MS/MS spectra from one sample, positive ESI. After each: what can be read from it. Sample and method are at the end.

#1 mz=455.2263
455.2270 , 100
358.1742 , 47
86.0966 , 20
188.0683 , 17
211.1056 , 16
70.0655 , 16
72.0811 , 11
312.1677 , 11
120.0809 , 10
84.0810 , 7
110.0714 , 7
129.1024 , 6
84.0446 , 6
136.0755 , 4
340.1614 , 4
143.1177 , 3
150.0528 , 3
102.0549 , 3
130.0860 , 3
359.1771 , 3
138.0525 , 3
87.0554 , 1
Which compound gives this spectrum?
C22H32N4NaO5+; most likely C22H32N4O5 as [M+Na]+. No structure assigned. It comes off at 168 s.
Annotated peaks: m/z 70.0655 C4H8N+; m/z 72.0811 C4H10N+; m/z 84.0446 C4H6NO+; m/z 84.0810 C5H10N+; m/z 86.0966 C5H12N+; m/z 102.0549 C4H8NO2+; m/z 110.0714 C5H8N3+; m/z 120.0809 C8H10N+; m/z 129.1024 C6H13N2O+; m/z 130.0860 C6H12NO2+; m/z 136.0755 C8H10NO+; m/z 138.0525 C5H9NNaO2+; m/z 143.1177 C7H15N2O+; m/z 150.0528 C6H9NNaO2+; m/z 188.0683 C9H11NNaO2+; m/z 211.1056 C8H16N2NaO3+; m/z 312.1677 C16H23N3NaO2+; m/z 358.1742 C17H25N3NaO4+; m/z 455.2270 C22H32N4NaO5+ precursor

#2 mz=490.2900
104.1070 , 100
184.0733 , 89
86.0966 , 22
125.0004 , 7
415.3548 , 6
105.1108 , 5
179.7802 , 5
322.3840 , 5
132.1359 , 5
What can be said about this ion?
C24H45NO7P+; most likely C24H44NO7P as [M+H]+. No structure assigned. It comes off at 315 s.
Annotated peaks: m/z 86.0966 C5H12N+; m/z 104.1070 C5H14NO+; m/z 125.0004 C2H6O4P+; m/z 184.0733 C5H15NO4P+

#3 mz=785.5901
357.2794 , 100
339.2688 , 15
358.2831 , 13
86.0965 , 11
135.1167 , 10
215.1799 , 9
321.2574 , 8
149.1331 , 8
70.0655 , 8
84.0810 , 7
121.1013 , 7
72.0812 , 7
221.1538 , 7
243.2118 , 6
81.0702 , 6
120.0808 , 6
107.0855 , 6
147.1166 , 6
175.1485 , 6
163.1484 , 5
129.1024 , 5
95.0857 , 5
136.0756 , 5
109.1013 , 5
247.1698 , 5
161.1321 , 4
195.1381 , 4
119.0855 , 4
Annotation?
C24H40O4, seen as [2M+H]+. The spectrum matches Deoxycholic acid, C1CC2C3CCC4CC(O)CCC4(C)C3CC(O)C2(C)C1C(C)CCC(=O)O (MSI level 2). The isomer ChenoDeoxyCholic acid (CC(CCC(=O)O)C1CCC2C3C(O)CC4CC(O)CCC4(C)C3CCC12C) fits about as well. It comes off at 337 s.
Annotated peaks: m/z 81.0702 C6H9+; m/z 95.0857 C7H11+; m/z 107.0855 C8H11+; m/z 109.1013 C8H13+; m/z 119.0855 C9H11+; m/z 121.1013 C9H13+; m/z 135.1167 C10H15+; m/z 147.1166 C11H15+; m/z 149.1331 C11H17+; m/z 161.1321 C12H17+; m/z 163.1484 C12H19+; m/z 175.1485 C13H19+; m/z 195.1381 C12H19O2+; m/z 215.1799 C16H23+; m/z 221.1538 C14H21O2+; m/z 243.2118 C18H27+; m/z 247.1698 C16H23O2+; m/z 321.2574 C24H33+; m/z 339.2688 C24H35O+; m/z 357.2794 C24H37O2+

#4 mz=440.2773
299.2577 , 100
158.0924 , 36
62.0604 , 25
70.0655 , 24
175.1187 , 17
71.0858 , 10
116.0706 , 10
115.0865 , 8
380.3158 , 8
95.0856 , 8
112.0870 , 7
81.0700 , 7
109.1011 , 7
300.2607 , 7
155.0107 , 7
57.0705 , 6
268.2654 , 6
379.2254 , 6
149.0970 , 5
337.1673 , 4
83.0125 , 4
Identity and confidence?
Lipid: LPE 15:0 (C20H42NO7P, [M+H]+). It comes off at 369 s.
Annotated peaks: m/z 57.0705 C4H9+; m/z 62.0604 C2H8NO+; m/z 70.0655 C4H8N+; m/z 71.0858 C5H11+; m/z 81.0700 C6H9+; m/z 95.0856 C7H11+; m/z 109.1011 C8H13+; m/z 116.0706 C5H10NO2+; m/z 149.0970 C10H13O+; m/z 155.0107 C3H8O5P+; m/z 299.2577 C18H35O3+; m/z 379.2254 C18H36O6P+

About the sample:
Species: Mus musculus
MS platform: Q Exactive
Extract: methanol-water (1:1)
Method: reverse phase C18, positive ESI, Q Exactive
Material: caecum
Dataset: ABX 3D Mouse Plates 1-16
